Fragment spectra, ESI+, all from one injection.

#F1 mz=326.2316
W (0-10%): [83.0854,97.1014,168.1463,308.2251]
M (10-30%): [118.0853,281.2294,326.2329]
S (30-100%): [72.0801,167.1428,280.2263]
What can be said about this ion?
Ion formula probably C18H32NO4+. Retention time: 11.0 min.
Ranked candidates for C18H31NO4 [M+H]+: CCCCCCC1C(=O)CCC1CC(=O)NC(C(=O)O)C(C)C (in silico): 0.07 | N-<9,10-dihydrojasmonoyl>-(S)-isoleucine, CCCCCC1C(=O)CCC1CC(=O)NC(C(=O)O)C(C)CC: 0.06 | other: 0.87
Assigned peaks: 72.0801 C4H10N+ | 83.0854 C6H11+ | 97.1014 C7H13+ | 118.0853 C5H12NO2+ | 167.1428 C11H19O+ (C7H13NO3 lost) | 280.2263 C17H30NO2+ (CH2O2 lost) | 326.2329 precursor

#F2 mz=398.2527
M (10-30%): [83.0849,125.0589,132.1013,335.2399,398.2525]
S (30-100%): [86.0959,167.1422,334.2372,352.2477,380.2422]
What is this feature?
Likely formula C21H35NO6 ([M+H]+, ion C21H36NO6+). Retention time: 11.0 min.
Assigned peaks: 83.0849 C6H11+ | 86.0959 C5H12N+ | 125.0589 C7H9O2+ | 132.1013 C6H14NO2+ | 167.1422 C11H19O+ | 334.2372 C20H32NO3+ (CH2O2 + H2O lost) | 352.2477 C20H34NO4+ (CH2O2 lost) | 380.2422 C21H34NO5+ (H2O lost) | 398.2525 precursor

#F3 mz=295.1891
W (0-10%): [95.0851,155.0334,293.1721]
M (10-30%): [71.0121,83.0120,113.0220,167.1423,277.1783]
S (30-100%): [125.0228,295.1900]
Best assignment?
Likely formula C17H26O4 ([M+H]+, ion C17H27O4+). Retention time: 11.2 min.
Assigned peaks: 71.0121 C3H3O2+ | 83.0120 C4H3O2+ | 95.0851 C7H11+ | 113.0220 C5H5O3+ (C12H22O lost) | 125.0228 C6H5O3+ (C11H22O lost) | 155.0334 C7H7O4+ (C10H20 lost) | 167.1423 C11H19O+ (C6H8O3 lost) | 277.1783 C17H25O3+ (H2O lost) | 295.1900 precursor

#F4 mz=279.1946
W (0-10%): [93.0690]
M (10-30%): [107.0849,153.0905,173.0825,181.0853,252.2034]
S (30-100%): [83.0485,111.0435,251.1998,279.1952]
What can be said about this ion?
Ion formula C17H27O3+; adduct and structure open. Another ion of the same compound would help confirm this. Retention time: 11.4 min.
Assigned peaks: 83.0485 C5H7O+ (C12H20O2 lost) | 93.0690 C7H9+ (C10H18O3 lost) | 107.0849 C8H11+ (C9H16O3 lost) | 111.0435 C6H7O2+ (C11H20O lost) | 153.0905 C9H13O2+ (C8H14O lost) | 181.0853 C10H13O3+ (C7H14 lost) | 251.1998 C16H27O2+ (CO lost) | 279.1952 precursor

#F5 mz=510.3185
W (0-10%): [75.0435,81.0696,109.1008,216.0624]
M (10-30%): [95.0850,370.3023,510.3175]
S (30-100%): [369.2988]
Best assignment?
Ion formula C24H49NO8P+; adduct and structure open. Class: Glycerophospholipids. Retention time: 11.5 min.
Assigned peaks: 75.0435 C3H7O2+ | 81.0696 C6H9+ | 95.0850 C7H11+ | 109.1008 C8H13+ | 216.0624 C5H15NO6P+ | 369.2988 C22H41O4+ (C2H8NO4P lost) | 510.3175 precursor

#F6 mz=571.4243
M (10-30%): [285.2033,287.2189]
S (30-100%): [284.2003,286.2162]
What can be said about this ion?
Ion formula C38H55N2O2+; adduct and structure open. Retention time: 11.7 min.
Assigned peaks: 284.2003 C19H26NO+ | 286.2162 C19H28NO+

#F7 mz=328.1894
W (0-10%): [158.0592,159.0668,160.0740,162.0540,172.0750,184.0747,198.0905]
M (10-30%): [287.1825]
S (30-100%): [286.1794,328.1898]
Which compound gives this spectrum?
Ion formula C20H26NO3+; adduct and structure open. Class: Quinolines and derivatives. Retention time: 11.7 min.
Assigned peaks: 158.0592 C10H8NO+ (C10H18O2 lost) | 160.0740 C10H10NO+ (C10H16O2 lost) | 162.0540 C9H8NO2+ (C11H18O lost) | 172.0750 C11H10NO+ (C9H16O2 lost) | 184.0747 C12H10NO+ (C8H16O2 lost) | 198.0905 C13H12NO+ (C7H14O2 lost) | 286.1794 C18H24NO2+ (C2H2O lost) | 328.1898 precursor

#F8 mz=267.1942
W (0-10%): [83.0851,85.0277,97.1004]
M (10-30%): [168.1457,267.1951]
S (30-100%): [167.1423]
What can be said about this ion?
Ion formula C16H27O3+; adduct and structure open. Retention time: 12.1 min.
Assigned peaks: 83.0851 C6H11+ (C10H16O3 lost) | 85.0277 C4H5O2+ (C12H22O lost) | 97.1004 C7H13+ (C9H14O3 lost) | 167.1423 C11H19O+ (C5H8O2 lost) | 267.1951 precursor

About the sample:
Species: Burkholderia
Acquired on: impact
Medium: LB
Extract: ethyl acetate
Time: 48 h
Strain: Burkholderia thailandensis E264
Title: Burkholderia trimethoprim LB
